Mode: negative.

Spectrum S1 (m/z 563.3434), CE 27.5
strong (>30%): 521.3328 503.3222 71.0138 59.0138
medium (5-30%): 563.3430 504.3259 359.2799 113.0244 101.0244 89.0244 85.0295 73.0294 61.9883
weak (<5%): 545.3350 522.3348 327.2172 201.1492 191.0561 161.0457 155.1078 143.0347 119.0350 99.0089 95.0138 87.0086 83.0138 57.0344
Ion formula C28H51O11-; adduct and structure open. Estimated probability 0.98.
Fragment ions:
59.0138 = C2H3O2-
71.0138 = C3H3O2-
73.0294 = C3H5O2-
83.0138 = C4H3O2-
85.0295 = C4H5O2-
89.0244 = C3H5O3-
95.0138 = C5H3O2-
101.0244 = C4H5O3-
113.0244 = C5H5O3-
119.0350 = C4H7O4-
563.3430 = C28H51O11- (precursor)

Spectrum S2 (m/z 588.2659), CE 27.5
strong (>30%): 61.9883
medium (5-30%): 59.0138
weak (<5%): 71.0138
The ion is best explained as C27H42NO13-.
Fragment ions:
59.0138 = C2H3O2-

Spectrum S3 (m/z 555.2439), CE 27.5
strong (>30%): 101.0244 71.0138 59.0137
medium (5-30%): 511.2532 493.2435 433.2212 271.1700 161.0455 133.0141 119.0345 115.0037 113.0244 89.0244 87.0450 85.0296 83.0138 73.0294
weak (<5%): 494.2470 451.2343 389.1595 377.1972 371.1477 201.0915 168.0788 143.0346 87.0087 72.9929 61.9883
Ion formula C27H39O12-; adduct and structure open. Estimated probability 0.99.
Fragment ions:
59.0137 = C2H3O2-
71.0138 = C3H3O2-
73.0294 = C3H5O2-
83.0138 = C4H3O2-
85.0296 = C4H5O2-
87.0087 = C3H3O3-
87.0450 = C4H7O2-
89.0244 = C3H5O3-
101.0244 = C4H5O3-
113.0244 = C5H5O3-
115.0037 = C4H3O4-
119.0345 = C4H7O4-
133.0141 = C4H5O5-
161.0455 = C6H9O5-
377.1972 = C21H29O6-
451.2343 = C24H35O8-

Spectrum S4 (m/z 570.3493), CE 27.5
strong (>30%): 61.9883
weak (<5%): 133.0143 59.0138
Level 4: C26H52NO12-.

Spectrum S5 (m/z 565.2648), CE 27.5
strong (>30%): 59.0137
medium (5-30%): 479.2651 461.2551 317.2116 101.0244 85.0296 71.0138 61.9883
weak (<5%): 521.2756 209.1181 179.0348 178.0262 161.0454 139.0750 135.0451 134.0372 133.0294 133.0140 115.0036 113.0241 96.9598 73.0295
Ion formula C29H41O11-; adduct and structure open. Estimated probability 1.00.
Fragment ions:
59.0137 = C2H3O2-
71.0138 = C3H3O2-
85.0296 = C4H5O2-
101.0244 = C4H5O3-
113.0241 = C5H5O3-
461.2551 = C26H37O7-
479.2651 = C26H39O8-

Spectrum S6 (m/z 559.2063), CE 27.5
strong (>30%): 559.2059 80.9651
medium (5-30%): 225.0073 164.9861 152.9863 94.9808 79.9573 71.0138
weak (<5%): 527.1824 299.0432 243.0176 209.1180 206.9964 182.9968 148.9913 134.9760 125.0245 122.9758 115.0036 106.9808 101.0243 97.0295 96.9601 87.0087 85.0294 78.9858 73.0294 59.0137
Ion C22H39O14S-, likely [M-H]- of C22H40O14S; structure open. Estimated probability 0.93.
Fragment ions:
59.0137 = C2H3O2-
71.0138 = C3H3O2-
78.9858 = CH3O2S-
80.9651 = HO3S-
85.0294 = C4H5O2-
87.0087 = C3H3O3-
94.9808 = CH3O3S-
101.0243 = C4H5O3-
106.9808 = C2H3O3S-
122.9758 = C2H3O4S-
125.0245 = C6H5O3-
134.9760 = C3H3O4S-
148.9913 = C4H5O4S-
152.9863 = C3H5O5S-
164.9861 = C4H5O5S-
182.9968 = C4H7O6S-
209.1180 = C12H17O3-
225.0073 = C6H9O7S-
559.2059 = C22H39O14S- (precursor)

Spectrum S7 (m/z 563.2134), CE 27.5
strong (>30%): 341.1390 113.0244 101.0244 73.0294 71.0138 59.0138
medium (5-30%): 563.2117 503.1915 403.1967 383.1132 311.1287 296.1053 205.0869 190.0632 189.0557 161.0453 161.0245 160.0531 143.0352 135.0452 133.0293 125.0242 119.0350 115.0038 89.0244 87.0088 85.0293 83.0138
Ion formula C28H35O12-; adduct and structure open. Estimated probability 0.99.
Fragment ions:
59.0138 = C2H3O2-
71.0138 = C3H3O2-
73.0294 = C3H5O2-
83.0138 = C4H3O2-
85.0293 = C4H5O2-
87.0088 = C3H3O3-
89.0244 = C3H5O3-
101.0244 = C4H5O3-
113.0244 = C5H5O3-
115.0038 = C4H3O4-
119.0350 = C4H7O4-
125.0242 = C6H5O3-
133.0293 = C8H5O2-
135.0452 = C8H7O2-
143.0352 = C6H7O4-
161.0245 = C9H5O3-
161.0453 = C6H9O5-
189.0557 = C11H9O3-
190.0632 = C11H10O3-•
205.0869 = C12H13O3-
563.2117 = C28H35O12- (precursor)

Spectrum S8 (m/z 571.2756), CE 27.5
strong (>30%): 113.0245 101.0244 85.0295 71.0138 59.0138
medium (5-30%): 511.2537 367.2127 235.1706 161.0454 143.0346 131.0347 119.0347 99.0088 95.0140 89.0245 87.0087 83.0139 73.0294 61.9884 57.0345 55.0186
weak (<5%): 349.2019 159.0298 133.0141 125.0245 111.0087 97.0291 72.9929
Ion formula C28H43O12-; adduct and structure open. Estimated probability 0.97.
Fragment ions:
55.0186 = C3H3O-
57.0345 = C3H5O-
59.0138 = C2H3O2-
71.0138 = C3H3O2-
72.9929 = C2HO3-
73.0294 = C3H5O2-
83.0139 = C4H3O2-
85.0295 = C4H5O2-
87.0087 = C3H3O3-
89.0245 = C3H5O3-
95.0140 = C5H3O2-
97.0291 = C5H5O2-
99.0088 = C4H3O3-
101.0244 = C4H5O3-
113.0245 = C5H5O3-
119.0347 = C4H7O4-
125.0245 = C6H5O3-
131.0347 = C5H7O4-
143.0346 = C6H7O4-
159.0298 = C6H7O5-
161.0454 = C6H9O5-
235.1706 = C15H23O2-
367.2127 = C20H31O6-

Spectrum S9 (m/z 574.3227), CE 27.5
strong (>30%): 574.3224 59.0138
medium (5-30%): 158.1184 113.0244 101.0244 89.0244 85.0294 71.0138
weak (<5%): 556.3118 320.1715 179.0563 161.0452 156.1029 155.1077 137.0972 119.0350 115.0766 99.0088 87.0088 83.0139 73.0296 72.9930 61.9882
Ion C28H48NO11-, likely [M-H]- of C28H49NO11; structure open. Estimated probability 0.87.
Fragment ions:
59.0138 = C2H3O2-
71.0138 = C3H3O2-
73.0296 = C3H5O2-
85.0294 = C4H5O2-
89.0244 = C3H5O3-
101.0244 = C4H5O3-
113.0244 = C5H5O3-
115.0766 = C6H11O2-
119.0350 = C4H7O4-
158.1184 = C8H16NO2-
320.1715 = C14H26NO7-
574.3224 = C28H48NO11- (precursor)

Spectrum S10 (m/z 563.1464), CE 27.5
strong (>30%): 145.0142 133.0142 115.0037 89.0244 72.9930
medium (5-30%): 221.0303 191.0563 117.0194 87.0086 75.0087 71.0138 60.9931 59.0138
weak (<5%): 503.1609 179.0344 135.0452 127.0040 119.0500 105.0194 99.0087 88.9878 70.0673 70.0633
Ion C19H31O19-, likely [M-H]- of C19H32O19; structure open. Estimated probability 0.97.
Fragment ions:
59.0138 = C2H3O2-
60.9931 = CHO3-
71.0138 = C3H3O2-
72.9930 = C2HO3-
75.0087 = C2H3O3-
87.0086 = C3H3O3-
89.0244 = C3H5O3-
115.0037 = C4H3O4-
117.0194 = C4H5O4-
133.0142 = C4H5O5-
145.0142 = C5H5O5-
191.0563 = C7H11O6-
221.0303 = C7H9O8-

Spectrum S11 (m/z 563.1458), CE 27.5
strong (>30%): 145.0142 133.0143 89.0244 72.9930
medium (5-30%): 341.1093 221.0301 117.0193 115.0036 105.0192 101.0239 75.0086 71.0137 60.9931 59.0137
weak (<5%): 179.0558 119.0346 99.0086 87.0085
Ion C19H31O19-, likely [M-H]- of C19H32O19; structure open. Estimated probability 0.98.
Fragment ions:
59.0137 = C2H3O2-
60.9931 = CHO3-
71.0137 = C3H3O2-
72.9930 = C2HO3-
75.0086 = C2H3O3-
87.0085 = C3H3O3-
89.0244 = C3H5O3-
101.0239 = C4H5O3-
105.0192 = C3H5O4-
115.0036 = C4H3O4-
117.0193 = C4H5O4-
133.0143 = C4H5O5-
145.0142 = C5H5O5-
221.0301 = C7H9O8-
341.1093 = C12H21O11-

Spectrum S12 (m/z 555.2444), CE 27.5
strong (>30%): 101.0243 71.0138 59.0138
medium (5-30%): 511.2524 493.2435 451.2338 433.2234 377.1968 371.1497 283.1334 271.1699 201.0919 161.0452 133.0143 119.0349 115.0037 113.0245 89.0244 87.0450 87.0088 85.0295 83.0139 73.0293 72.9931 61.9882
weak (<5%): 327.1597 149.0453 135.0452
Ion formula C27H39O12-; adduct and structure open. Estimated probability 0.99.
Fragment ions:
59.0138 = C2H3O2-
71.0138 = C3H3O2-
72.9931 = C2HO3-
73.0293 = C3H5O2-
83.0139 = C4H3O2-
85.0295 = C4H5O2-
87.0088 = C3H3O3-
87.0450 = C4H7O2-
89.0244 = C3H5O3-
101.0243 = C4H5O3-
113.0245 = C5H5O3-
115.0037 = C4H3O4-
119.0349 = C4H7O4-
133.0143 = C4H5O5-
135.0452 = C8H7O2-
149.0453 = C5H9O5-
161.0452 = C6H9O5-
201.0919 = C13H13O2-
377.1968 = C21H29O6-
433.2234 = C24H33O7-
451.2338 = C24H35O8-

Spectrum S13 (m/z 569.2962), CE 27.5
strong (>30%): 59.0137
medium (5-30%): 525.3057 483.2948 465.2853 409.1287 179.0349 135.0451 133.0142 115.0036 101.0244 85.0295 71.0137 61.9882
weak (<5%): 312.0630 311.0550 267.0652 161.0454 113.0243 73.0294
Level 3: C29H46O11 | [M-H]- | C=C1C(OC2OC(CO)C(O)C(O)C2O)CC2C(C)(C)C(O)CCC2(C)C1CCC(C)=CCOC(=O)CC(=O)O or isomer.
Fragment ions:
59.0137 = C2H3O2-
71.0137 = C3H3O2-
73.0294 = C3H5O2-
85.0295 = C4H5O2-
101.0244 = C4H5O3-
113.0243 = C5H5O3-
161.0454 = C6H9O5-

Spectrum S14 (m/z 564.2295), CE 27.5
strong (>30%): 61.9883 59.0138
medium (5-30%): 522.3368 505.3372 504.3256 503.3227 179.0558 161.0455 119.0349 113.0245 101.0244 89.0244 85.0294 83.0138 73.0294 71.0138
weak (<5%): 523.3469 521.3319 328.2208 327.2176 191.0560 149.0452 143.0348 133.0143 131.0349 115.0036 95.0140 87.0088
Formula only (level 4): ion C24H38NO14-; adduct uncertain.
Fragment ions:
59.0138 = C2H3O2-
71.0138 = C3H3O2-
73.0294 = C3H5O2-
83.0138 = C4H3O2-
85.0294 = C4H5O2-
89.0244 = C3H5O3-
101.0244 = C4H5O3-
113.0245 = C5H5O3-
119.0349 = C4H7O4-
143.0348 = C6H7O4-
149.0452 = C5H9O5-
161.0455 = C6H9O5-
179.0558 = C6H11O6-

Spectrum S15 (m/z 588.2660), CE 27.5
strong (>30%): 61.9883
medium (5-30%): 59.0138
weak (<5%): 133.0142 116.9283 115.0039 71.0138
Formula only (level 4): ion C27H42NO13-; adduct uncertain.
Fragment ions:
59.0138 = C2H3O2-
71.0138 = C3H3O2-

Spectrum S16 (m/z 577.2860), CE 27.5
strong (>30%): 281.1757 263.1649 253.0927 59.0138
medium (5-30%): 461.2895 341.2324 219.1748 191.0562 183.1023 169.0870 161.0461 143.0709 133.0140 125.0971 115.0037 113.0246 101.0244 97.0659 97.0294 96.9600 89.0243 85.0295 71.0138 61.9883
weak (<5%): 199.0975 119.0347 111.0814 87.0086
Ion formula C27H45O13-; adduct and structure open. Estimated probability 0.98.
Fragment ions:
59.0138 = C2H3O2-
71.0138 = C3H3O2-
85.0295 = C4H5O2-
87.0086 = C3H3O3-
89.0243 = C3H5O3-
97.0294 = C5H5O2-
97.0659 = C6H9O-
101.0244 = C4H5O3-
111.0814 = C7H11O-
113.0246 = C5H5O3-
115.0037 = C4H3O4-
119.0347 = C4H7O4-
125.0971 = C8H13O-
133.0140 = C4H5O5-
143.0709 = C7H11O3-
161.0461 = C6H9O5-
169.0870 = C9H13O3-
183.1023 = C10H15O3-
191.0562 = C7H11O6-
199.0975 = C10H15O4-
253.0927 = C9H17O8-
281.1757 = C16H25O4-

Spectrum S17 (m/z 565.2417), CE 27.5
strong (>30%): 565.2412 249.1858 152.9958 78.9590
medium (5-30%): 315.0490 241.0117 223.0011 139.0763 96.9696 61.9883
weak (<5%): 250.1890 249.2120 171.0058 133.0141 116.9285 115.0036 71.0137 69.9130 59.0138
LPI 16:3, C25H43O12P, [M-H]-; lysophosphatidylinositol by its class-specific fragments.
Fragment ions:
59.0138 = C2H3O2-
71.0137 = C3H3O2-
78.9590 = O3P-
96.9696 = H2O4P-
139.0763 = C8H11O2-
152.9958 = C3H6O5P-
223.0011 = C6H8O7P-
241.0117 = C6H10O8P-
249.1858 = C16H25O2-
315.0490 = C9H16O10P-
565.2412 = C25H42O12P- (precursor)

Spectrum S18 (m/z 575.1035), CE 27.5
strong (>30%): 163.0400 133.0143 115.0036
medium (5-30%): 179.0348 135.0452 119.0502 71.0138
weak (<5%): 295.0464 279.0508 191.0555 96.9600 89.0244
Ion C26H23O15-, likely [M-H]- of C26H24O15; structure open. Estimated probability 0.91.
Fragment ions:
71.0138 = C3H3O2-
115.0036 = C4H3O4-
119.0502 = C8H7O-
133.0143 = C4H5O5-
135.0452 = C8H7O2-
163.0400 = C9H7O3-
179.0348 = C9H7O4-

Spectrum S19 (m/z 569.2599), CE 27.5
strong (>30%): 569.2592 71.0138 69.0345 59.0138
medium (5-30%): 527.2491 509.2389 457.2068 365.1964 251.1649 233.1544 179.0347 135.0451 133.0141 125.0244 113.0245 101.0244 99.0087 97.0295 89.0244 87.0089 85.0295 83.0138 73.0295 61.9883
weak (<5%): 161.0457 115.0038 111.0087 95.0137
Ion formula C28H41O12-; adduct and structure open. Estimated probability 1.00.
Fragment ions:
59.0138 = C2H3O2-
69.0345 = C4H5O-
71.0138 = C3H3O2-
73.0295 = C3H5O2-
83.0138 = C4H3O2-
85.0295 = C4H5O2-
87.0089 = C3H3O3-
89.0244 = C3H5O3-
95.0137 = C5H3O2-
97.0295 = C5H5O2-
99.0087 = C4H3O3-
101.0244 = C4H5O3-
113.0245 = C5H5O3-
115.0038 = C4H3O4-
125.0244 = C6H5O3-
133.0141 = C4H5O5-
135.0451 = C8H7O2-
161.0457 = C6H9O5-
179.0347 = C9H7O4-
233.1544 = C15H21O2-
509.2389 = C26H37O10-
569.2592 = C28H41O12- (precursor)

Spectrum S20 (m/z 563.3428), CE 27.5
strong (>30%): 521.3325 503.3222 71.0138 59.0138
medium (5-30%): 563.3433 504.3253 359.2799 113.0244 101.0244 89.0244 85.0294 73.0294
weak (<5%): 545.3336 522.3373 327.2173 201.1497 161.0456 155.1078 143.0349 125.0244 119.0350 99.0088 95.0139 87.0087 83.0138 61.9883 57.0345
Ion formula C28H51O11-; adduct and structure open. Estimated probability 0.98.
Fragment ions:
59.0138 = C2H3O2-
71.0138 = C3H3O2-
73.0294 = C3H5O2-
85.0294 = C4H5O2-
89.0244 = C3H5O3-
95.0139 = C5H3O2-
101.0244 = C4H5O3-
113.0244 = C5H5O3-
119.0350 = C4H7O4-
563.3433 = C28H51O11- (precursor)

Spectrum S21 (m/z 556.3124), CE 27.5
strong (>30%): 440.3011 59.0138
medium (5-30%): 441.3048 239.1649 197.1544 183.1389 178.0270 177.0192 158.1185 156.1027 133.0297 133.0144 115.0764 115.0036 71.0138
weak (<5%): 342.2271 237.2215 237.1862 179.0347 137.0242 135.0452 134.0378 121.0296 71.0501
Level 4: C27H42F3N5O4 | [M-H]-.
Fragment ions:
59.0138 = C2H3O2-
71.0138 = C3H3O2-
71.0501 = C4H7O-
115.0036 = C4H3O4-
115.0764 = C6H11O2-
133.0297 = C8H5O2-
134.0378 = C3H5FN3O2-
135.0452 = C8H7O2-
137.0242 = C7H5O3-
156.1027 = C8H14NO2-
158.1185 = C8H16NO2-
177.0192 = C9H5O4-
179.0347 = C9H7O4-
183.1389 = C11H19O2-
197.1544 = C12H21O2-

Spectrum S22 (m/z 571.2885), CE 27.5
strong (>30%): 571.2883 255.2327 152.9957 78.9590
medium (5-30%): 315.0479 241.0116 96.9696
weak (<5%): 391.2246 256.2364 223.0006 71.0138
Level 3: LPI 16:0 | C25H49O12P | [M-H]-.
Fragment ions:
78.9590 = O3P-
96.9696 = H2O4P-
152.9957 = C3H6O5P-
241.0116 = C6H10O8P-
255.2327 = C16H31O2-
571.2883 = C25H48O12P- (precursor)

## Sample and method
Organism listed for the study: Solanum nigrum
Acquired on: Q Exactive
Project: Reference metabolome of Solanum nigrum, several tissues, redundant spectra removed
